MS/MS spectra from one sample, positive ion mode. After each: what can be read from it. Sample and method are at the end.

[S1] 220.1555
ms2 = {111.092: (46, "C6H11N2+"), 112.087: (79, "C5H10N3+"), 133.076: (46, "C8H9N2+ (loss of C3H9N3)"), 136.087: (40, "C7H10N3+ (loss of C4H8N2)"), 137.082: (52, "C6H9N4+ (loss of C5H9N)"), 138.102: (100, "C7H12N3+ (loss of C4H6N2)"), 153.980: 65, 155.933: 51, 161.071: 60, 175.962: 45, 178.109: (40, "C8H12N5+ (loss of C3H6)"), 179.093: 41, 198.978: 69, 220.155: (47, "C11H18N5+ (precursor)")}
ID: The ion is C11H18N5+. This ion alone may not settle the call. Eluted at 8.2 min.

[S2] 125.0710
ms2 = {56.050: 1, 58.066: 1, 59.061: (3, "C2H7N2+ (loss of C4H2O)"), 68.050: (3, "C4H6N+ (loss of C2H3NO)"), 70.066: 1, 81.045: (2, "C4H5N2+ (loss of C2H4O)"), 82.066: 1, 83.061: (3, "C4H7N2+ (loss of C2H2O)"), 84.045: (29, "C4H6NO+ (loss of C2H3N)"), 85.048: 1, 85.077: 1, 107.061: (2, "C6H7N2+ (loss of H2O)"), 109.076: 2, 125.071: (100, "C6H9N2O+ (precursor)")}
ID: The ion is C6H9N2O+. Eluted at 8.2 min.

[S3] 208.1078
ms2 = {107.061: (19, "C6H7N2+"), 117.960: 16, 124.087: (20, "C6H10N3+ (loss of C4H4O2)"), 125.071: (20, "C6H9N2O+ (loss of C4H5NO)"), 148.087: (17, "C8H10N3+ (loss of C2H4O2)"), 149.060: (9, "C9H9O2+ (loss of CH5N3)"), 149.071: (12, "C8H9N2O+ (loss of C2H5NO)"), 150.066: (17, "C7H8N3O+ (loss of C3H6O)"), 165.113: 40, 166.097: (52, "C8H12N3O+ (loss of C2H2O)"), 166.116: 10, 167.081: (44, "C8H11N2O2+ (loss of C2H3N)"), 190.097: (39, "C10H12N3O+ (loss of H2O)"), 208.108: (100, "C10H14N3O2+ (precursor)")}
ID: The ion is C10H14N3O2+. Eluted at 8.3 min.

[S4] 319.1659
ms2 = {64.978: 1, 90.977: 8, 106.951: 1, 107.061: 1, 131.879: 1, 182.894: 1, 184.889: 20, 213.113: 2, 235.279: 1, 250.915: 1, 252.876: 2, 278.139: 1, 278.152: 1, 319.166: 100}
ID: No annotation. Eluted at 8.3 min.

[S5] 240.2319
ms2 = {55.055: (14, "C4H7+"), 57.071: (11, "C4H9+"), 60.045: (26, "C2H6NO+"), 69.071: (45, "C5H9+"), 71.086: (7, "C5H11+"), 83.086: (27, "C6H11+"), 85.102: (9, "C6H13+"), 97.102: (28, "C7H13+"), 111.117: (24, "C8H15+"), 125.133: (8, "C9H17+"), 159.969: 7, 198.221: (50, "C13H28N+ (loss of C2H2O)"), 199.225: 7, 240.232: (100, "C15H30NO+ (precursor)")}
ID: The ion is C15H30NO+. Eluted at 8.3 min.

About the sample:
Organism: Homo sapiens
MS platform: Q Exactive
Sample metadata: material: blood plasma
Title: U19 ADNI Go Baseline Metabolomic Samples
